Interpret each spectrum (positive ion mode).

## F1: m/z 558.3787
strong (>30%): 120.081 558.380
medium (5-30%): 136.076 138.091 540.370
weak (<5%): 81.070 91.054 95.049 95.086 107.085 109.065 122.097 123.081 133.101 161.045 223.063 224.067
Best ion formula, uncertain: C33H52NO6+. Confidence 0.89. Elutes at 7.9 min.
Peaks:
m/z 81.070 C6H9+
m/z 91.054 C7H7+
m/z 95.049 C6H7O+
m/z 95.086 C7H11+
m/z 107.085 C8H11+
m/z 109.065 C7H9O+
m/z 120.081 C8H10N+
m/z 122.097 C8H12N+
m/z 123.081 C8H11O+
m/z 136.076 C8H10NO+
m/z 138.091 C8H12NO+
m/z 161.045 C6H9O5+
m/z 540.370 C33H50NO5+ (loss of H2O)
m/z 558.380 C33H52NO6+ (precursor)

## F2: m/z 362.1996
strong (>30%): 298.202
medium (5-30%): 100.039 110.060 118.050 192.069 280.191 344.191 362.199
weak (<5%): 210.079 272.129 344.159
Formula C17H31NO5S ([M+H]+), rings plus double bonds: 3. No structure assigned. Elutes at 6.2 min.
Peaks:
m/z 100.039 C4H6NO2+
m/z 110.060 C6H8NO+
m/z 118.050 C4H8NO3+
m/z 192.069 C7H14NO3S+ (loss of C10H18O2)
m/z 210.079 C7H16NO4S+ (loss of C10H16O)
m/z 280.191 C16H26NO3+ (loss of CH6O2S)
m/z 298.202 C16H28NO4+ (loss of CH4OS)
m/z 362.199 C17H32NO5S+ (precursor)

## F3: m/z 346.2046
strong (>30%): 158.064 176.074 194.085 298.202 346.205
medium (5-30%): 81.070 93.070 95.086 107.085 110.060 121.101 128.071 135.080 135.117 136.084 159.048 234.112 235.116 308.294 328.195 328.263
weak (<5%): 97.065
Best ion formula, uncertain: C17H32NO4S+. Confidence 0.87. Elutes at 8.2 min.
Peaks:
m/z 81.070 C6H9+
m/z 93.070 C7H9+
m/z 95.086 C7H11+
m/z 97.065 C6H9O+
m/z 107.085 C8H11+
m/z 110.060 C6H8NO+
m/z 128.071 C6H10NO2+
m/z 135.117 C10H15+
m/z 158.064 C7H12NOS+ (loss of C10H20O3)
m/z 159.048 C7H11O2S+ (loss of C10H21NO2)
m/z 176.074 C7H14NO2S+ (loss of C10H18O2)
m/z 194.085 C7H16NO3S+ (loss of C10H16O)
m/z 235.116 C14H19OS+ (loss of C3H13NO3)
m/z 298.202 C16H28NO4+ (loss of CH4S)
m/z 328.195 C17H30NO3S+ (loss of H2O)
m/z 346.205 C17H32NO4S+ (precursor)

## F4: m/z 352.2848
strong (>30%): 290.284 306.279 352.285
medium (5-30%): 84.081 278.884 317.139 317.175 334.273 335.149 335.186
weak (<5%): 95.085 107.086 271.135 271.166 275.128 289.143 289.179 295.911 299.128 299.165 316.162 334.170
The ion is C21H38NO3+. Confidence 1.00. Elutes at 6.8 min.
Peaks:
m/z 84.081 C5H10N+
m/z 95.085 C7H11+
m/z 107.086 C8H11+
m/z 290.284 C20H36N+ (loss of CH2O3)
m/z 306.279 C20H36NO+ (loss of CH2O2)
m/z 334.273 C21H36NO2+ (loss of H2O)
m/z 352.285 C21H38NO3+ (precursor)

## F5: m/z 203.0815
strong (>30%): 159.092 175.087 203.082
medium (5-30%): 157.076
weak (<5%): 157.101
The ion is C11H11N2O2+. Confidence 1.00. Elutes at 5.9 min.
Peaks:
m/z 157.076 C10H9N2+ (loss of CH2O2)
m/z 159.092 C10H11N2+ (loss of CO2)
m/z 175.087 C10H11N2O+ (loss of CO)
m/z 203.082 C11H11N2O2+ (precursor)

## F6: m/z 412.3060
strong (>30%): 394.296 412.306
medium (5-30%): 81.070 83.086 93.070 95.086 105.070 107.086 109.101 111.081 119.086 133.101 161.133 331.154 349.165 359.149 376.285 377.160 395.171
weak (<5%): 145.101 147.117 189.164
C23H42NO5+; most likely C23H41NO5 as [M+H]+. No structure assigned. Confidence 0.85. Elutes at 6.0 min.
Peaks:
m/z 81.070 C6H9+
m/z 83.086 C6H11+
m/z 93.070 C7H9+
m/z 95.086 C7H11+
m/z 105.070 C8H9+
m/z 107.086 C8H11+
m/z 109.101 C8H13+
m/z 111.081 C7H11O+
m/z 119.086 C9H11+
m/z 147.117 C11H15+
m/z 161.133 C12H17+
m/z 189.164 C14H21+
m/z 376.285 C23H38NO3+ (loss of 2 H2O)
m/z 394.296 C23H40NO4+ (loss of H2O)
m/z 412.306 C23H42NO5+ (precursor)

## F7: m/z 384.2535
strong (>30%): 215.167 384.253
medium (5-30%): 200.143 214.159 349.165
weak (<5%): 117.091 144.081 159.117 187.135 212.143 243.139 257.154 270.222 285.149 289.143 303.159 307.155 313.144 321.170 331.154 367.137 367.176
The ion is C24H34NO3+. Confidence 0.91. Elutes at 6.4 min.
Peaks:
m/z 117.091 C6H13O2+
m/z 144.081 C10H10N+
m/z 200.143 C14H18N+ (loss of C10H16O3)
m/z 212.143 C15H18N+ (loss of C9H16O3)
m/z 214.159 C15H20N+ (loss of C9H14O3)
m/z 215.167 C15H21N+•
m/z 243.139 C16H19O2+ (loss of C8H15NO)
m/z 257.154 C17H21O2+ (loss of C7H13NO)
m/z 270.222 C19H28N+ (loss of C5H6O3)
m/z 285.149 C18H21O3+ (loss of C6H13N)
m/z 384.253 C24H34NO3+ (precursor)

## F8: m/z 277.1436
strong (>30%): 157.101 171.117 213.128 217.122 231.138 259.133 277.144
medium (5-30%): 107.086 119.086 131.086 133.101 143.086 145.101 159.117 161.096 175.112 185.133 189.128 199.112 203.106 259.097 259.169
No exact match. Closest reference: parthenolide, C=C1C(=O)OC2C1CCC(C)=CCCC1(C)OC21 ([M+H]+ 249.1485), shifted by +27.9949 (+CO). Likely C16H20O4, observed as [M+H]+. The formula is firmer than the structure. Elutes at 6.6 min.
Peaks:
m/z 107.086 C8H11+ (loss of C8H10O4)
m/z 119.086 C9H11+ (loss of C7H10O4)
m/z 131.086 C10H11+ (loss of C6H10O4)
m/z 143.086 C11H11+ (loss of C5H10O4)
m/z 157.101 C12H13+ (loss of C4H8O4)
m/z 161.096 C11H13O+ (loss of C5H8O3)
m/z 171.117 C13H15+ (loss of C3H6O4)
m/z 175.112 C12H15O+ (loss of C4H6O3)
m/z 185.133 C14H17+ (loss of C2H4O4)
m/z 189.128 C13H17O+ (loss of C3H4O3)
m/z 199.112 C14H15O+ (loss of C2H6O3)
m/z 203.106 C13H15O2+ (loss of C3H6O2)
m/z 213.128 C15H17O+ (loss of CH2O2 + H2O)
m/z 217.122 C14H17O2+ (loss of C2H4O2)
m/z 231.138 C15H19O2+ (loss of CH2O2)
m/z 259.133 C16H19O3+ (loss of H2O)
m/z 277.144 C16H21O4+ (precursor)

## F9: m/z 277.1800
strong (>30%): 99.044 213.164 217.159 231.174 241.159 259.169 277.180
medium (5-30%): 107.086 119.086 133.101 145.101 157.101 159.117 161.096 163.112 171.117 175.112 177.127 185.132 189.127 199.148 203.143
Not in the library, but it fragments like parthenolide (C=C1C(=O)OC2C1CCC(C)=CCCC1(C)OC21) offset by +28.0313 = +C2H4. Formula C17H24O3, [M+H]+. Treat the relationship as a lead only. Elutes at 7.2 min.
Peaks:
m/z 107.086 C8H11+ (loss of C9H14O3)
m/z 119.086 C9H11+ (loss of C8H14O3)
m/z 157.101 C12H13+ (loss of C5H12O3)
m/z 161.096 C11H13O+ (loss of C6H12O2)
m/z 171.117 C13H15+ (loss of C4H10O3)
m/z 175.112 C12H15O+ (loss of C5H10O2)
m/z 185.132 C14H17+ (loss of C3H8O3)
m/z 189.127 C13H17O+ (loss of C4H8O2)
m/z 199.148 C15H19+ (loss of C2H6O3)
m/z 203.143 C14H19O+ (loss of C3H6O2)
m/z 213.164 C16H21+ (loss of CH2O2 + H2O)
m/z 217.159 C15H21O+ (loss of C2H4O2)
m/z 231.174 C16H23O+ (loss of CH2O2)
m/z 241.159 C17H21O+ (loss of 2 H2O)
m/z 259.169 C17H23O2+ (loss of H2O)
m/z 277.180 C17H25O3+ (precursor)

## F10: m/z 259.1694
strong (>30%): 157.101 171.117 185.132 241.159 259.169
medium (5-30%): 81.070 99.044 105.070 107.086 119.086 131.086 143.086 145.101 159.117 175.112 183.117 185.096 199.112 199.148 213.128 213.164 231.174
The ion is C17H23O2+. Confidence 1.00. Possibly an in-source product of F9. Elutes at 7.2 min.
Peaks:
m/z 81.070 C6H9+ (loss of C11H14O2)
m/z 99.044 C5H7O2+ (loss of C12H16)
m/z 105.070 C8H9+ (loss of C9H14O2)
m/z 107.086 C8H11+ (loss of C9H12O2)
m/z 119.086 C9H11+ (loss of C8H12O2)
m/z 131.086 C10H11+ (loss of C7H12O2)
m/z 143.086 C11H11+ (loss of C6H12O2)
m/z 157.101 C12H13+ (loss of C5H10O2)
m/z 171.117 C13H15+ (loss of C4H8O2)
m/z 175.112 C12H15O+ (loss of C5H8O)
m/z 183.117 C14H15+ (loss of C3H8O2)
m/z 185.096 C13H13O+ (loss of C4H10O)
m/z 185.132 C14H17+ (loss of C3H6O2)
m/z 199.112 C14H15O+ (loss of C3H8O)
m/z 199.148 C15H19+ (loss of C2H4O2)
m/z 213.128 C15H17O+ (loss of C2H6O)
m/z 213.164 C16H21+ (loss of CH2O2)
m/z 231.174 C16H23O+ (loss of CO)
m/z 241.159 C17H21O+ (loss of H2O)
m/z 259.169 C17H23O2+ (precursor)

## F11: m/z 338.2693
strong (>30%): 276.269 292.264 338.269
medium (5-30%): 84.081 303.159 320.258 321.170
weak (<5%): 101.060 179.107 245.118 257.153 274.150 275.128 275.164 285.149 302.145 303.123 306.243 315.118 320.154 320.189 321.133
The ion is C20H36NO3+. Confidence 1.00. Elutes at 6.2 min.
Peaks:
m/z 84.081 C5H10N+
m/z 101.060 C5H9O2+
m/z 179.107 C11H15O2+ (loss of C9H21NO)
m/z 276.269 C19H34N+ (loss of CH2O3)
m/z 292.264 C19H34NO+ (loss of CH2O2)
m/z 306.243 C19H32NO2+ (loss of CH4O)
m/z 320.258 C20H34NO2+ (loss of H2O)
m/z 338.269 C20H36NO3+ (precursor)

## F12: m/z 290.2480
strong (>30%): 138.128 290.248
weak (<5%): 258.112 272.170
The ion is C19H32NO+. Confidence 0.96. Elutes at 7.3 min.
Peaks:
m/z 138.128 C9H16N+ (loss of C10H16O)
m/z 290.248 C19H32NO+ (precursor)

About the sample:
Source given for the study: environmental samples
Instrument: Q Exactive
Preparation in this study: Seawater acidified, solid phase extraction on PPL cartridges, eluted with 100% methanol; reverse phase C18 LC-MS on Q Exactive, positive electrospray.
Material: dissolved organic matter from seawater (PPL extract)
Extract: solid phase extraction (PPL), methanol
Method: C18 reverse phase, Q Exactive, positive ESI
Study: Lab ETNP 2017 and 2018
Tags: DOM, marine metabolomes
MassIVE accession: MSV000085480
